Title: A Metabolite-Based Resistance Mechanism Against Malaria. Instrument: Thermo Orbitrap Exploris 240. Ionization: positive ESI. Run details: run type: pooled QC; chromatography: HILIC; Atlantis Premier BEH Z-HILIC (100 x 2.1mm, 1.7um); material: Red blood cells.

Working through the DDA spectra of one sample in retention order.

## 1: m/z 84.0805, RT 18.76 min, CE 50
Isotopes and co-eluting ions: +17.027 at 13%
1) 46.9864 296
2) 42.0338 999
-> Composition C5H10N+; not identified further. May be an in-source fragment.
Peak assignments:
- 42.0338 C2H4N+

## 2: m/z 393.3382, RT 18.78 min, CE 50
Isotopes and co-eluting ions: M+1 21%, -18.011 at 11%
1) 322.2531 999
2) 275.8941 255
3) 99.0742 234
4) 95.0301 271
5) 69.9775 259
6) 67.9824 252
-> No confident match or formula.

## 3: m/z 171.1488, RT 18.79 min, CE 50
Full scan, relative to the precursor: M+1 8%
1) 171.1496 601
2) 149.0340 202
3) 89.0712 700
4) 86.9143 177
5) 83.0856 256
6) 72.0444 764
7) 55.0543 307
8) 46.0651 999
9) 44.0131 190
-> Best structure, with high confidence: 3-Cyclohexyl-1,1-dimethylurea, CN(C)C(=O)NC1CCCCC1 (C9H18N2O, [M+H]+). Class: Organic carbonic acids and derivatives.
Peak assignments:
- 171.1496 C9H19N2O+ (precursor)
- 89.0712 C3H9N2O+
- 83.0856 C6H11+ (piece *C1CCCCC1)
- 72.0444 C3H6NO+
- 55.0543 C4H7+
- 46.0651 C2H8N+
- 44.0131 CH2NO+
Candidates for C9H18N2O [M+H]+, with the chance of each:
- 3-Cyclohexyl-1,1-dimethylurea, CN(C)C(=O)NC1CCCCC1 (0.91)
- none of these (0.09)

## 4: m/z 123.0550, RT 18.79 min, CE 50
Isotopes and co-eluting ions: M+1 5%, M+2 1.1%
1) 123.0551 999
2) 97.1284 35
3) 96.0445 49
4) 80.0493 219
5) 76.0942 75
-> Ion C6H7N2O+, likely [M+H]+ of C6H6N2O; structure open.
Peak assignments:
- 123.0551 C6H7N2O+ (precursor)
- 96.0445 C5H6NO+
- 80.0493 C5H6N+
Candidates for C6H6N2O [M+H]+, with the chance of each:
- Nicotinamide, NC(=O)c1cccnc1 (0.30)
- Isonicotinamide, NC(=O)c1ccncc1 (0.30)
- none of these (0.40)

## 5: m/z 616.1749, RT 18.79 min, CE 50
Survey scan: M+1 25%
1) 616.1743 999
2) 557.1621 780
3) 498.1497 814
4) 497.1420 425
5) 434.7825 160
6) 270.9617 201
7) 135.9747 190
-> No annotation.

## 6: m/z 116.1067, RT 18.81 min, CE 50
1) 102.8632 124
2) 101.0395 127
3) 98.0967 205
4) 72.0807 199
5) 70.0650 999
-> Composition C6H14NO+; not identified further.
Peak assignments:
- 98.0967 C6H12N+
- 72.0807 C4H10N+
- 70.0650 C4H8N+

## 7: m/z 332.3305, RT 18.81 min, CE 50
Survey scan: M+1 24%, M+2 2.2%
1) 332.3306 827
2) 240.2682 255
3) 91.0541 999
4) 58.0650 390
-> Composition C23H42N+; not identified further. Class: Benzene and substituted derivatives.
Peak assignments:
- 332.3306 C23H42N+ (precursor)
- 240.2682 C16H34N+
- 91.0541 C7H7+
- 58.0650 C3H8N+

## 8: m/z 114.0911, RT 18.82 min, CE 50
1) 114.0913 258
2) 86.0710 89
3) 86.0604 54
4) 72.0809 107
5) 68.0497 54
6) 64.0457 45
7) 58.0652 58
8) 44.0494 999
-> Composition C6H12NO+; not identified further.
Peak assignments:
- 114.0913 C6H12NO+ (precursor)
- 86.0604 C4H8NO+
- 72.0809 C4H10N+
- 68.0497 C4H6N+
- 58.0652 C3H8N+
- 44.0494 C2H6N+
